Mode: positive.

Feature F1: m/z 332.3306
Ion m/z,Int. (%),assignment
58.0650,44.9,C3H8N+
91.0541,100.0,C7H7+
240.2686,30.2,C16H34N+ (C7H8 lost)
332.3308,87.2,C23H42N+ (precursor)
Result: Composition C23H42N+; not identified further. Likely class: Benzene and substituted derivatives. Eluted at 9.6 min. Collision energy 50.

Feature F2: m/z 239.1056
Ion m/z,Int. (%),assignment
70.0651,10.3,C4H8N+
84.0807,4.7,C5H10N+
88.0756,13.6,C4H10NO+
99.0916,3.6,C5H11N2+
112.0995,5.4,
128.0943,3.4,
131.1178,24.2,C6H15N2O+
152.0375,8.0,C4H10NO3S+ (C4H9NO lost)
192.0565,2.7,
239.1059,100.0,C8H19N2O4S+ (precursor)
Result: C8H18N2O4S, seen as [M+H]+. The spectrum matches 4-(2-Hydroxyethyl)-1-piperazineethanesulfonic acid, O=S(=O)([O-])CCN1CC[NH+](CCO)CC1 (MSI level 2). Compound class: Organoheterocyclic compounds > Diazinanes. Eluted at 9.8 min. Collision energy 50.

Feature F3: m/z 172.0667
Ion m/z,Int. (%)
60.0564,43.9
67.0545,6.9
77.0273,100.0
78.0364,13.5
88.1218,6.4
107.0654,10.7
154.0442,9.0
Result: No annotation. Eluted at 9.6 min. Collision energy 50.

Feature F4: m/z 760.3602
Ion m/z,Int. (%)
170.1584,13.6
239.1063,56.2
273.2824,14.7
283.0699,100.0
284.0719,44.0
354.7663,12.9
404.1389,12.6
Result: No annotation. Eluted at 9.6 min. Collision energy 50.

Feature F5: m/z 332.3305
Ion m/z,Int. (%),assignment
58.0650,39.0,C3H8N+
91.0541,100.0,C7H7+
240.2681,22.9,C16H34N+ (C7H8 lost)
332.3309,65.1,C23H42N+ (precursor)
Result: Composition C23H42N+; not identified further. Likely class: Benzene and substituted derivatives. Eluted at 9.7 min. Collision energy 50.

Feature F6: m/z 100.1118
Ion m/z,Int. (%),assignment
55.0543,24.0,C4H7+ (C2H7N lost)
83.0855,10.6,C6H11+ (NH3 lost)
100.1121,100.0,C6H14N+ (precursor)
Result: Composition C6H14N+; not identified further. Eluted at 9.5 min. Collision energy 50.

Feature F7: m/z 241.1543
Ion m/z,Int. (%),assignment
70.0650,55.1,C4H8N+
84.0806,25.3,C5H10N+
88.0755,69.1,C4H10NO+
97.0759,12.7,C5H9N2+
99.0915,24.9,C5H11N2+
112.0992,23.8,
128.0942,19.7,
131.1178,100.0,C6H15N2O+
143.1177,12.9,C7H15N2O+ (C5H6O2 lost)
154.0325,32.8,
Result: Ion C12H21N2O3+, likely [M+H]+ of C12H20N2O3; structure open. Eluted at 9.6 min. Collision energy 50.

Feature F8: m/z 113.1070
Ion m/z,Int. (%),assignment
42.0337,6.2,C2H4N+ (C4H9N lost)
44.0496,9.7,C2H6N+ (C4H7N lost)
70.0650,33.8,C4H8N+ (C2H5N lost)
96.0805,30.4,C6H10N+ (NH3 lost)
113.1072,100.0,C6H13N2+ (precursor)
Result: Composition C6H13N2+; not identified further. Eluted at 9.6 min. Collision energy 50.
Ranked candidates for C6H12N2 [M+H]+: 2,4,5-trimethyl-2,3-dihydro-1H-imidazole, CC1=C(C)NC(C)N1 (0.06) | 5,6-dimethyl-1,2,3,6-tetrahydropyrazine, CC1=NCCNC1C (0.06) | 1,2,3,6,7,8-hexahydro-1,4-diazocine, C1=NCCNCCC1 (0.06) | 1-[(2R)-pyrrolidin-2-yl]ethanimine, CC(=N)C1CCCN1 (0.03) | none of these (0.79)

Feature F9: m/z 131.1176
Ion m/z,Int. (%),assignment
70.0653,8.3,C4H8N+ (C2H7NO lost)
88.0759,15.5,C4H10NO+ (C2H5N lost)
96.8730,6.3,
110.1509,7.6,
131.1179,100.0,C6H15N2O+ (precursor)
Result: Composition C6H15N2O+; not identified further. Possibly formed in the source. Eluted at 9.7 min. Collision energy 50.

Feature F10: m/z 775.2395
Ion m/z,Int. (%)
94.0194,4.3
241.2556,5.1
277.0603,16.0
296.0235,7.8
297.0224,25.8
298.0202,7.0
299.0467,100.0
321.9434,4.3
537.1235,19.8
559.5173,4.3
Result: No confident match or formula. Eluted at 9.6 min. Collision energy 50.

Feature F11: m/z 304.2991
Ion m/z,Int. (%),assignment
57.0307,3.8,
58.0650,35.2,C3H8N+
91.0542,100.0,C7H7+
121.1094,3.9,
212.2376,24.6,C14H30N+ (C7H8 lost)
260.0235,4.4,
304.2994,52.4,C21H38N+ (precursor)
Result: Benzododecinium, CCCCCCCCCCCC[N+](C)(C)Cc1ccccc1 or a close isomer (C21H38N, [M]+). Likely class: Benzene and substituted derivatives. Eluted at 9.6 min. Collision energy 50.
Ranked candidates for C21H38N [M]+: Benzododecinium, CCCCCCCCCCCC[N+](C)(C)Cc1ccccc1 (0.97) | none of these (0.03)

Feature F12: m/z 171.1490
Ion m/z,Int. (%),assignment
46.0651,100.0,C2H8N+
72.0445,89.6,C3H6NO+ (C6H13N lost)
89.0711,55.3,C3H9N2O+ (C6H10 lost)
171.1500,60.2,C9H19N2O+ (precursor)
Result: Best structure, with high confidence: 3-Cyclohexyl-1,1-dimethylurea, CN(C)C(=O)NC1CCCCC1 (C9H18N2O, [M+H]+). Likely class: Organic carbonic acids and derivatives. Eluted at 9.7 min. Collision energy 50.
Ranked candidates for C9H18N2O [M+H]+: 3-Cyclohexyl-1,1-dimethylurea, CN(C)C(=O)NC1CCCCC1 (0.90) | none of these (0.10)

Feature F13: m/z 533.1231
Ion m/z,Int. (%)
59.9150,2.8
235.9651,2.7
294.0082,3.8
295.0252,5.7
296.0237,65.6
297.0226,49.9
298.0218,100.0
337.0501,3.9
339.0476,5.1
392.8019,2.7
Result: No annotation. Eluted at 9.6 min. Collision energy 50.

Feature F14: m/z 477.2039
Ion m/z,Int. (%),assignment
70.0652,16.2,C4H8N+
88.0759,23.3,C4H10NO+
89.0787,9.7,
131.1177,39.0,C6H15N2O+
132.1217,18.4,
239.1061,100.0,
240.1093,93.5,C9H22NO2S2+
241.1025,83.6,C7H17N2O7+
242.1057,71.6,C8H20NO5S+
347.7352,8.4,
Result: Composition C16H37N4O8S2+; not identified further. Likely class: Diazinanes. Eluted at 9.6 min. Collision energy 50.

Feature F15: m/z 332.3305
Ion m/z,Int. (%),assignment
58.0651,43.4,C3H8N+
91.0542,100.0,C7H7+
155.1564,2.3,
240.2686,26.2,C16H34N+ (C7H8 lost)
332.3306,66.4,C23H42N+ (precursor)
Result: Benzyl-dimethyl-tetradecylammonium, CCCCCCCCCCCCCC[N+](C)(C)Cc1ccccc1 or a close isomer (C23H42N, [M]+). Likely class: Benzene and substituted derivatives. Eluted at 9.7 min. Collision energy 50.
Ranked candidates for C23H42N [M]+: Benzyl-dimethyl-tetradecylammonium, CCCCCCCCCCCCCC[N+](C)(C)Cc1ccccc1 (0.96) | none of these (0.04)

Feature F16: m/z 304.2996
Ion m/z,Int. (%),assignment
58.0650,35.5,C3H8N+
91.0541,100.0,C7H7+
203.0761,4.2,
212.2371,29.7,C14H30N+ (C7H8 lost)
304.2997,48.8,C21H38N+ (precursor)
Result: Benzododecinium, CCCCCCCCCCCC[N+](C)(C)Cc1ccccc1 or a close isomer (C21H38N, [M]+). Likely class: Benzene and substituted derivatives. Eluted at 9.7 min. Collision energy 50.
Ranked candidates for C21H38N [M]+: Benzododecinium, CCCCCCCCCCCC[N+](C)(C)Cc1ccccc1 (0.97) | none of these (0.03)

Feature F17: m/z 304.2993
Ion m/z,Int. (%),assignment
58.0651,35.1,C3H8N+
91.0541,100.0,C7H7+
212.2376,26.9,C14H30N+ (C7H8 lost)
304.2997,47.0,C21H38N+ (precursor)
Result: Benzododecinium, CCCCCCCCCCCC[N+](C)(C)Cc1ccccc1 or a close isomer (C21H38N, [M]+). Likely class: Benzene and substituted derivatives. Eluted at 9.6 min. Collision energy 50.
Ranked candidates for C21H38N [M]+: Benzododecinium, CCCCCCCCCCCC[N+](C)(C)Cc1ccccc1 (0.97) | none of these (0.03)

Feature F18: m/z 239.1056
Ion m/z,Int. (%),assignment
70.0650,49.8,C4H8N+
84.0806,21.6,C5H10N+
88.0756,59.7,C4H10NO+
97.0759,11.7,C5H9N2+
99.0917,16.8,C5H11N2+
112.0994,24.3,
128.0943,16.8,
131.1178,100.0,C6H15N2O+
154.0321,29.2,
194.0509,9.3,
Result: [M+H]+ of C8H18N2O4S. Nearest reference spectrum 4-(2-Hydroxyethyl)-1-piperazineethanesulfonic acid, O=S(=O)([O-])CCN1CC[NH+](CCO)CC1; the fit is partial, so an isomer is as likely. Compound class: Organoheterocyclic compounds > Diazinanes. Eluted at 9.6 min. Collision energy 50.

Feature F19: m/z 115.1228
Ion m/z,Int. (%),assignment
55.0543,21.1,C4H7+ (C2H8N2 lost)
70.0652,13.5,C4H8N+ (C2H7N lost)
72.0807,100.0,C4H10N+ (C2H5N lost)
87.0915,7.6,C4H11N2+ (C2H4 lost)
98.0963,5.9,C6H12N+ (NH3 lost)
111.9842,5.4,
115.1232,10.6,C6H15N2+ (precursor)
Result: Ion C6H15N2+, likely [M+H]+ of C6H14N2; structure open. Eluted at 9.6 min. Collision energy 50.
Ranked candidates for C6H14N2 [M+H]+: 2,4,5-trimethylimidazolidine, CC1NC(C)C(C)N1 (0.05) | 2-methyl-1,3-diazepane, CC1NCCCCN1 (0.04) | N'-ethenylbutane-1,4-diamine, C=CNCCCCN (0.04) | 2-(aziridin-1-yl)-2-methylpropan-1-amine, CC(C)(CN)N1CC1 (0.03) | none of these (0.84)

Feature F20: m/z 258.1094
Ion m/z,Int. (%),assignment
60.0807,14.0,C3H10N+
75.0258,11.5,
86.0965,41.5,C5H12N+
104.1070,100.0,C5H14NO+
125.0001,30.5,C2H6O4P+
184.0727,13.8,C5H15NO4P+ (C3H6O2 lost)
Result: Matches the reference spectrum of Glycero-3-phosphocholine. Formula C8H20NO6P, ion [M+H]+, structure C(O)C(O)COP(=O)([O-])OCC[N+](C)(C)C. (Glycerophospholipids). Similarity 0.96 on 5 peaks. Eluted at 9.6 min. Collision energy 50.

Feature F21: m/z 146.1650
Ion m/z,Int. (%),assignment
45.9394,4.5,
58.0651,8.1,C3H8N+ (C4H12N2 lost)
72.0807,100.0,C4H10N+ from *CCCCN
75.0916,7.1,C3H11N2+ (C4H9N lost)
84.0809,12.4,
87.0443,6.1,
112.1123,18.5,
129.1390,6.1,C7H17N2+ (NH3 lost)
146.1659,12.0,C7H20N3+ (precursor)
Result: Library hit: spermidine; C7H19N3; [M+H]+; NCCCCNCCCN. Class: Organic nitrogen compounds / Organonitrogen compounds. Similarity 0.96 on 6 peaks. Eluted at 9.5 min. Collision energy 50.

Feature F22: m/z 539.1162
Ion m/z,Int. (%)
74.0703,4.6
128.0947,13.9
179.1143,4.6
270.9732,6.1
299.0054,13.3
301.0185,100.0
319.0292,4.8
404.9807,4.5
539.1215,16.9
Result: No confident match or formula. Eluted at 9.7 min. Collision energy 50.

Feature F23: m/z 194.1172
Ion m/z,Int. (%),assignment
58.0652,36.4,C3H8N+
58.9758,25.6,
135.0444,100.0,C8H7O2+ (C3H9N lost)
194.1181,52.4,C11H16NO2+ (precursor)
Result: Ion C11H16NO2+, likely [M+H]+ of C11H15NO2; structure open. Eluted at 9.7 min. Collision energy 50.
Ranked candidates for C11H15NO2 [M+H]+: 1,3-Benzodioxolylbutanamine, CCC(N)Cc1ccc2c(c1)OCO2 (0.15) | 3-[[ethyl(methyl)amino]methyl]benzoic acid, CCN(C)Cc1cccc(C(=O)O)c1 (0.04) | none of these (0.81)

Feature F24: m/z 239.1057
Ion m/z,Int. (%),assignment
70.0652,67.2,C4H8N+
84.0805,34.7,C5H10N+
88.0758,75.8,C4H10NO+
97.0758,21.2,C5H9N2+
99.0913,27.5,C5H11N2+
112.0993,40.1,
128.0941,21.5,
131.1177,100.0,C6H15N2O+
143.1182,20.7,C7H15N2O+ (CH4O3S lost)
154.0331,39.1,
Result: Tentative: 4-(2-Hydroxyethyl)-1-piperazineethanesulfonic acid (C8H18N2O4S, [M+H]+), C(CS(=O)(=O)[O-])N1CC[NH+](CCO)CC1, or a close isomer. (Organoheterocyclic compounds > Diazinanes). Eluted at 9.5 min. Collision energy 50.

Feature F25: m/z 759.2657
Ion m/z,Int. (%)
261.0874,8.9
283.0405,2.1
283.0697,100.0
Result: Unassigned. Eluted at 9.8 min. Collision energy 50.

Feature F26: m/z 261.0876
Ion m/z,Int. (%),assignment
84.0808,3.8,C5H10N+
97.0757,0.7,C5H9N2+
100.0756,3.4,C5H10NO+
112.0996,1.2,
128.0946,1.2,
131.1174,1.1,C6H15N2O+ from *N1CCN(CCO)CC1
143.1178,1.1,C7H15N2O+ from *CN1CCN(CCO)CC1
157.1334,9.3,C8H17N2O+ from *CCN1CCN(CCO)CC1
174.0198,2.1,C4H9NNaO3S+ (C4H9NO lost)
261.0878,100.0,C8H18N2NaO4S+ (precursor)
Result: Best structure, with high confidence: 4-(2-Hydroxyethyl)-1-piperazineethanesulfonic acid, O=S(=O)(O)CCN1CCN(CCO)CC1 (C8H18N2O4S, [M+Na]+). Likely class: Diazinanes. Eluted at 9.7 min. Collision energy 50.
Ranked candidates for C8H18N2O4S [M+Na]+: 4-(2-Hydroxyethyl)-1-piperazineethanesulfonic acid, O=S(=O)(O)CCN1CCN(CCO)CC1 (0.98) | none of these (0.02)

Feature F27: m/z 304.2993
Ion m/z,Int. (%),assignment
58.0651,62.0,C3H8N+
91.0541,100.0,C7H7+
92.0577,44.5,
213.2402,31.5,
Result: Benzododecinium, CCCCCCCCCCCC[N+](C)(C)Cc1ccccc1 or a close isomer (C21H38N, [M]+). Likely class: Benzene and substituted derivatives. Eluted at 9.8 min. Collision energy 50.
Ranked candidates for C21H38N [M]+: Benzododecinium, CCCCCCCCCCCC[N+](C)(C)Cc1ccccc1 (0.50) | none of these (0.50)

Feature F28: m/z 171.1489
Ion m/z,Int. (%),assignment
45.0622,24.2,
46.0651,100.0,C2H8N+
55.0543,28.4,C4H7+
72.0445,74.6,C3H6NO+ (C6H13N lost)
77.0281,28.1,
85.9640,25.6,
89.0711,55.7,C3H9N2O+ (C6H10 lost)
171.1499,53.0,C9H19N2O+ (precursor)
Result: Ion C9H19N2O+, likely [M+H]+ of C9H18N2O; structure open. Likely class: Organic carbonic acids and derivatives. Eluted at 9.6 min. Collision energy 50.
Ranked candidates for C9H18N2O [M+H]+: 3-Cyclohexyl-1,1-dimethylurea, CN(C)C(=O)NC1CCCCC1 (0.30) | none of these (0.70)

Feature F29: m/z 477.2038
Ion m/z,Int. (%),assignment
70.0650,4.4,C4H8N+
84.0805,2.4,
88.0756,8.2,C4H10NO+
112.0992,3.1,
128.0942,2.4,
131.1178,14.2,C6H15N2O+
152.0375,5.4,C4H10NO3S+
239.1058,100.0,
Result: Composition C16H37N4O8S2+; not identified further. Likely class: Diazinanes. Eluted at 9.6 min. Collision energy 50.

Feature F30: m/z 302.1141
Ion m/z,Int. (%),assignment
77.0426,100.0,C3H9S+
148.1001,89.5,C9H12N2+•
175.1635,95.4,
221.2234,92.9,
Result: Composition C10H21N3NaO4S+; not identified further. Another ion of the same compound would help confirm this. Eluted at 9.7 min. Collision energy 50.

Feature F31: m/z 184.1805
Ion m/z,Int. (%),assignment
70.0655,42.3,C4H8N+
72.0809,100.0,C4H10N+
98.0964,40.5,C6H12N+ (C4H10N2 lost)
113.1076,62.1,C6H13N2+ (C4H9N lost)
160.9749,33.4,
Result: Ion C10H22N3+, likely [M+H]+ of C10H21N3; structure open. Eluted at 9.5 min. Collision energy 50.

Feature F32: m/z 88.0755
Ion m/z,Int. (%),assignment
43.0179,36.0,C2H3O+ (C2H7N lost)
53.0385,16.9,C4H5+ (H2O + NH3 lost)
70.0652,81.7,C4H8N+ (H2O lost)
85.0879,11.7,
88.0756,100.0,C4H10NO+ (precursor)
Result: Composition C4H10NO+; not identified further. Possibly formed in the source. Eluted at 9.6 min. Collision energy 50.

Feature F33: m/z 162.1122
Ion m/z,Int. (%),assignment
57.0334,15.4,C3H5O+
60.0809,30.7,C3H10N+
90.0471,14.3,C7H6+•
103.0389,58.0,C4H7O3+ (C3H9N lost)
162.1122,100.0,C7H16NO3+ (precursor)
Result: Composition C7H16NO3+; not identified further. Eluted at 9.6 min. Collision energy 50.

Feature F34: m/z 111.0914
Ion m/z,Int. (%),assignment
42.0337,0.9,C2H4N+ (C4H7N lost)
43.0542,0.8,
70.0650,20.7,C4H8N+ (C2H3N lost)
111.0916,100.0,C6H11N2+ (precursor)
Result: Composition C6H11N2+; not identified further. Eluted at 9.6 min. Collision energy 50.

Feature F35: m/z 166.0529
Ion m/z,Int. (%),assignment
56.0494,48.4,C3H6N+
57.0337,4.6,
74.0236,100.0,C2H4NO2+ (C3H8OS lost)
74.0600,5.8,C3H8NO+ (C2H4O2S lost)
75.0262,15.1,
102.0553,15.3,C4H8NO2+ from *CCC(N)C(=O)O
120.0808,9.5,
128.9387,4.5,
149.0268,12.1,C5H9O3S+ (NH3 lost)
166.0531,14.0,C5H12NO3S+ (precursor)
Result: [M+H]+ of Methionine sulfoxide (C5H11NO3S); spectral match. CS(=O)CCC(N)C(=O)O. (Organic acids and derivatives > Carboxylic acids and derivatives). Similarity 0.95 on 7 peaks. Eluted at 9.7 min. Collision energy 50.

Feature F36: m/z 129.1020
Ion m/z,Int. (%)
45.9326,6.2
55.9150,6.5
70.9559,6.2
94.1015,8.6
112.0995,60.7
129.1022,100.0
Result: Composition C6H13N2O+; not identified further. Eluted at 9.5 min. Collision energy 50.

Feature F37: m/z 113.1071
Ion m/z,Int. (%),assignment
42.0340,6.0,C2H4N+ (C4H9N lost)
44.0495,7.2,C2H6N+ (C4H7N lost)
70.0650,33.3,C4H8N+ (C2H5N lost)
96.0811,26.2,C6H10N+ (NH3 lost)
113.1072,100.0,C6H13N2+ (precursor)
Result: Composition C6H13N2+; not identified further. Eluted at 9.7 min. Collision energy 50.
Ranked candidates for C6H12N2 [M+H]+: 2,4,5-trimethyl-2,3-dihydro-1H-imidazole, CC1=C(C)NC(C)N1 (0.03) | 5,6-dimethyl-1,2,3,6-tetrahydropyrazine, CC1=NCCNC1C (0.03) | 1,2,3,6,7,8-hexahydro-1,4-diazocine, C1=NCCNCCC1 (0.03) | 1-[(2R)-pyrrolidin-2-yl]ethanimine, CC(=N)C1CCCN1 (0.03) | none of these (0.88)

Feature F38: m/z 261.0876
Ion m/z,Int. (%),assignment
63.8920,2.0,
84.0806,3.4,C5H10N+
131.1179,2.3,C6H15N2O+ from *N1CCN(CCO)CC1
157.1331,11.0,C8H17N2O+ from *CCN1CCN(CCO)CC1
174.0184,2.4,C4H9NNaO3S+ (C4H9NO lost)
261.0878,100.0,C8H18N2NaO4S+ (precursor)
Result: Best structure, with high confidence: 4-(2-Hydroxyethyl)-1-piperazineethanesulfonic acid, O=S(=O)(O)CCN1CCN(CCO)CC1 (C8H18N2O4S, [M+Na]+). Likely class: Diazinanes. Eluted at 9.5 min. Collision energy 50.
Ranked candidates for C8H18N2O4S [M+Na]+: 4-(2-Hydroxyethyl)-1-piperazineethanesulfonic acid, O=S(=O)(O)CCN1CCN(CCO)CC1 (0.94) | none of these (0.06)

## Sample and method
Species: Homo sapiens (uninfected)
MS platform: Thermo Orbitrap Exploris 240
Treatment: vehicle (DMSO)
Material: red blood cells
Time: 8 h
Health: uninfected
This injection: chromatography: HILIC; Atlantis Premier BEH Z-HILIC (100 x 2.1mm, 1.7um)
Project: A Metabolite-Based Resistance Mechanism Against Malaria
